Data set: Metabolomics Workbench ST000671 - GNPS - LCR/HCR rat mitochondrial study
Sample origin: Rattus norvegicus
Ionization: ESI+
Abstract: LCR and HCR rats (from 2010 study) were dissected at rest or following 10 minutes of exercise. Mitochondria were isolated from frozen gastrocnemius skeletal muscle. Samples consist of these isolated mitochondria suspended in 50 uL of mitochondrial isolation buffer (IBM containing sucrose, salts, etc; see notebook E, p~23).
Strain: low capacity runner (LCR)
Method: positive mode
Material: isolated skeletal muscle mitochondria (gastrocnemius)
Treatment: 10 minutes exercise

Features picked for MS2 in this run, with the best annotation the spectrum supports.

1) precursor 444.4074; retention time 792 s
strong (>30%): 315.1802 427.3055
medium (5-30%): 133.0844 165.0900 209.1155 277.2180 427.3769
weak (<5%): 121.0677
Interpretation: No confident match or formula.

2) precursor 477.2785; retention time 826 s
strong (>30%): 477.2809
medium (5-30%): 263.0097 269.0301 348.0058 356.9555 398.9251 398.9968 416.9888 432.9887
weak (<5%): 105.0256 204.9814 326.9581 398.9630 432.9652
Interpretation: Unknown.

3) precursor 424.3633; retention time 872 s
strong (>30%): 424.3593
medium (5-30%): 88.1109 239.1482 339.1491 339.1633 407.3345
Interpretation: Unknown.

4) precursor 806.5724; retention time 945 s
strong (>30%): 806.5671 [precursor]
medium (5-30%): 184.0735 [C5H15NO4P+] 721.4681 [C40H68NO8P+•] 743.4583
weak (<5%): 125.0045 414.2631 415.2743 451.2153 623.4808 623.5070 686.3056 747.4667 762.1942
Interpretation: PC 38:6, C46H80NO8P, [M+H]+; phosphatidylcholine by its class-specific fragments.

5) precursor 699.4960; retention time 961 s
strong (>30%): 699.4943 [precursor]
medium (5-30%): 579.5370 601.5193 [C37H70NaO4+ (H3PO4 lost)]
Interpretation: Likely formula C37H73O8P ([M+Na]+, ion C37H73NaO8P+). Class: Glycerophospholipids. (p = 0.99)

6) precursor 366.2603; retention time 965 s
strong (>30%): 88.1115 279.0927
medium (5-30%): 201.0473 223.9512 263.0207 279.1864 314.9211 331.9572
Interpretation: No confident match or formula.

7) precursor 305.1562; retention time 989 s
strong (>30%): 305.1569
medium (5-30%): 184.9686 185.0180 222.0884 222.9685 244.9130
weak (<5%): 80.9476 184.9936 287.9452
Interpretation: No confident match or formula.

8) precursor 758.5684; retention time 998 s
strong (>30%): 758.5701 [precursor]
medium (5-30%): 184.0726 [C5H15NO4P+]
weak (<5%): 281.0508 756.1269
Interpretation: Likely formula C42H80NO8P ([M+H]+, ion C42H81NO8P+). (p = 0.98)
